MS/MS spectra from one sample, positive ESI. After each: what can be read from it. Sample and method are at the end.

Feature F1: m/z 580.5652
peakList = [(252.264, 3), (264.268, 50, "C18H34N+"), (282.280, 10, "C18H36NO+"), (292.298, 15), (310.311, 2), (532.557, 5), (544.538, 9), (562.556, 100, "C37H72NO2+ (H2O lost)")]
Annotation: ceramide; Cer 18:1;O2/19:0; C37H73NO3; [M+H]+. tR 462 s.

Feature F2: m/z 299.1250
peakList = [(57.074, 4), (96.952, 14), (130.938, 81, "H4O2PS2+ (C12H24 lost)"), (153.013, 6, "C4H10O2PS+ (C8H18S lost)"), (187.001, 100, "C4H12O2PS2+ (C8H16 lost)"), (243.064, 43, "C8H20O2PS2+ (C4H8 lost)"), (281.244, 4), (282.140, 4), (282.275, 6), (299.127, 73, "C12H28O2PS2+ (precursor)")]
Annotation: Likely formula C12H27O2PS2 ([M+H]+, ion C12H28O2PS2+). tR 171 s.
Structure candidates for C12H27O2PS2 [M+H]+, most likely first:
  1-bis(butylsulfanyl)phosphoryloxybutane, CCCCOP(=O)(SCCCC)SCCCC: 8%
  CC(C)COP(=O)(SCC(C)C)SCC(C)C: 8%
  2-bis(butan-2-ylsulfanyl)phosphoryloxybutane, CCC(C)OP(=O)(SC(C)CC)SC(C)CC: 3%
  not listed: 81%

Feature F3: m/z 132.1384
peakList = [(58.068, 16), (72.080, 3), (73.041, 6), (86.061, 2), (86.097, 82, "C5H12N+ (C2H6O lost)"), (90.088, 2), (100.113, 3), (115.087, 16), (115.140, 3), (132.138, 100, "C7H18NO+ (precursor)")]
Annotation: Likely formula C7H17NO ([M+H]+, ion C7H18NO+). Class: Organonitrogen compounds. tR 154 s.

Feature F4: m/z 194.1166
peakList = [(58.068, 4), (77.041, 4), (79.057, 1), (107.050, 25, "C7H7O+ (C4H9NO lost)"), (135.044, 54, "C8H7O2+ (C3H9N lost)"), (135.090, 2), (177.111, 2), (194.118, 100, "C11H16NO2+ (precursor)")]
Annotation: Composition C11H16NO2+; not identified further. tR 1072 s.

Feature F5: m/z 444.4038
peakList = [(121.101, 6, "C9H13+"), (139.111, 15, "C9H15O+"), (185.117, 93, "C10H17O3+"), (203.128, 6, "C10H19O4+"), (297.245, 13), (315.180, 8), (315.253, 18, "C18H35O4+ (C8H19N lost)"), (427.308, 12), (427.379, 100, "C26H51O4+ (NH3 lost)"), (444.404, 29, "C26H54NO4+ (precursor)")]
Annotation: Composition C26H54NO4+; not identified further. Class: Fatty Acyls. tR 336 s.

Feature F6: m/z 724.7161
peakList = [(111.044, 4, "C6H7O2+"), (129.054, 17, "C6H9O3+"), (147.065, 12, "C6H11O4+"), (281.322, 3), (409.365, 3), (427.377, 16, "C26H51O4+"), (707.690, 100, "C46H91O4+ (NH3 lost)"), (724.718, 35, "C46H94NO4+ (precursor)")]
Annotation: Best formula C46H90O4 as [M+NH4]+; not identified further. tR 623 s.

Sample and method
Run details: run type: standard; method: positive mode; material: lipid standards
Project: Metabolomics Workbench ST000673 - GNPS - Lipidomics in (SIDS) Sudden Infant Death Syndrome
